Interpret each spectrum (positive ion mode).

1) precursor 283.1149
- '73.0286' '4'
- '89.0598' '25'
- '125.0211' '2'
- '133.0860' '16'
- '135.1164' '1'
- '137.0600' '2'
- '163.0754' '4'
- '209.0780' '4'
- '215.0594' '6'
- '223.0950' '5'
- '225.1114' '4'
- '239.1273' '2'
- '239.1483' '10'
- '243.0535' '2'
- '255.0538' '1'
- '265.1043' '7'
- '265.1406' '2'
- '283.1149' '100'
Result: Fragment formulas: 265.1043 C12H18NaO5+, 133.0860 C6H13O3+, 89.0598 C4H9O2+. Composition C12H20NaO6+; not identified further. Estimated probability 0.93. Observed at 1.3 min.

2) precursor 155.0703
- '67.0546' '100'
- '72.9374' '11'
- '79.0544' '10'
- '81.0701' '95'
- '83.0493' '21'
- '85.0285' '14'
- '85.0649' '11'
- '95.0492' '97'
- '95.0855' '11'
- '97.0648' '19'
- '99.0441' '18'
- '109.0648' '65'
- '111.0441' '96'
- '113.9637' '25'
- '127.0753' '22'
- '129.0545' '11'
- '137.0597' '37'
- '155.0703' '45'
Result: Assigned ions: 137.0597 C8H9O2+, 111.0441 C6H7O2+, 109.0648 C7H9O+, 95.0492 C6H7O+, 81.0701 C6H9+, 67.0546 C5H7+. Level 3: related to the [M+H-H2O]+ ion of Monomethyl glutaric acid, COC(=O)CCCC(=O)O, with +C2H2 (+26.0157 Da). That gives C8H11O3+. The link is tentative. Observed at 1.4 min.

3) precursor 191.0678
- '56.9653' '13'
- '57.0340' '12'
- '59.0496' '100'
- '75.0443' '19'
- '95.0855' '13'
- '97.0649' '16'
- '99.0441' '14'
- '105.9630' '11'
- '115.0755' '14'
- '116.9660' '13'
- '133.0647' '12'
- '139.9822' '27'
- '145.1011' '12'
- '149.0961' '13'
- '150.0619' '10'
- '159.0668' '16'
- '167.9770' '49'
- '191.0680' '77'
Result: Composition C9H12NaO3+; not identified further. This ion alone may not settle the call. Estimated probability 0.95. Observed at 1.6 min.

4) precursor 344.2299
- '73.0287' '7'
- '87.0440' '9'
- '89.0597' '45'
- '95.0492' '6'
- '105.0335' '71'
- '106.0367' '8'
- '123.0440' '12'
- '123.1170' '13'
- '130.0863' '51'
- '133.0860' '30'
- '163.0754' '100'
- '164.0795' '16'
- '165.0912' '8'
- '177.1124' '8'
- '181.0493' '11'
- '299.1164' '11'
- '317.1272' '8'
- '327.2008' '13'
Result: Assigned ions: 327.2008 C14H31O8+, 163.0754 C10H11O2+, 133.0860 C6H13O3+, 123.1170 C9H15+, 105.0335 C7H5O+, 89.0597 C4H9O2+. Composition C14H34NO8+; not identified further. Likely class: Organooxygen compounds. Estimated probability 0.99. Observed at 1.8 min.

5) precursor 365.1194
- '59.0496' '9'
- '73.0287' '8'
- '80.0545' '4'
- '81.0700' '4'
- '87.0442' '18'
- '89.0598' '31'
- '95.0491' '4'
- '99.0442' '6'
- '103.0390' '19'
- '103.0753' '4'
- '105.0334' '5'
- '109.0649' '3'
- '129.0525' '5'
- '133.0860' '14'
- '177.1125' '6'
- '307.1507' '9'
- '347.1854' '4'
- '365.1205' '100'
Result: Fragments: 103.0390 C4H7O3+, 89.0598 C4H9O2+. Likely formula C16H22O8 ([M+Na]+, ion C16H22NaO8+). Likely class: Benzene and substituted derivatives. Estimated probability 0.92. Observed at 2.2 min.

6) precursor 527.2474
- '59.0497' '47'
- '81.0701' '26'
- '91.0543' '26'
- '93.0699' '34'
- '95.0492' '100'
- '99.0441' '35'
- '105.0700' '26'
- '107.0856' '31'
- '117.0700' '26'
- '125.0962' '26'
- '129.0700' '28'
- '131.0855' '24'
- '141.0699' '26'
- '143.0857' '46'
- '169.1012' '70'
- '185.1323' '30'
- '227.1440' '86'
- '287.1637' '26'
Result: Fragment formulas: 227.1440 C16H19O+, 169.1012 C13H13+, 143.0857 C11H11+, 99.0441 C5H7O2+, 95.0492 C6H7O+, 59.0497 C3H7O+. Composition C26H39O11+; not identified further. Estimated probability 0.98. Observed at 3.4 min.

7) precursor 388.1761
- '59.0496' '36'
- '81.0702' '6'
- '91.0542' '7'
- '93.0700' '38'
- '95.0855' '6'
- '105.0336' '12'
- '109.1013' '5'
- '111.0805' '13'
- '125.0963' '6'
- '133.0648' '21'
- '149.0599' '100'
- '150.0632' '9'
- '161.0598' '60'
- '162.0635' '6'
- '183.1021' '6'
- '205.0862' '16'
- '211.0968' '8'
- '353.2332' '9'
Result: Fragments: 161.0598 C10H9O2+, 149.0599 C9H9O2+. Likely formula C21H22O6 ([M+NH4]+, ion C21H26NO6+). Estimated probability 0.98. Observed at 3.7 min.

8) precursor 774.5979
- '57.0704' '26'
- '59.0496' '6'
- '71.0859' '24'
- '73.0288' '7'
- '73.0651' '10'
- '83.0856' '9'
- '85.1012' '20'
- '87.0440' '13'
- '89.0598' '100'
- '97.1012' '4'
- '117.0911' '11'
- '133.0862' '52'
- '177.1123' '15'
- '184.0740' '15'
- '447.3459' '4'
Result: Fragment formulas: 133.0862 C6H13O3+, 89.0598 C4H9O2+. Likely formula C39H80O13 ([M+NH4]+, ion C39H84NO13+). Likely class: Organooxygen compounds. Estimated probability 0.94. Observed at 5.2 min.
Structure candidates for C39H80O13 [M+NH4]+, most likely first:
49% CCCCCCCCCCCCCCCOCCOCCOCCOCCOCCOCCOCCOCCOCCOCCOCCOCCO
51% not listed

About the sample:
Source: Homo sapiens
Instrument: Q Exactive
Sample metadata: time: day 1; material: arm skin swab; method: C18 reverse phase, positive ESI, Q Exactive; extract: ethanol-water (9:1)
Keywords: SEED, untargeted metabolomics, fecal
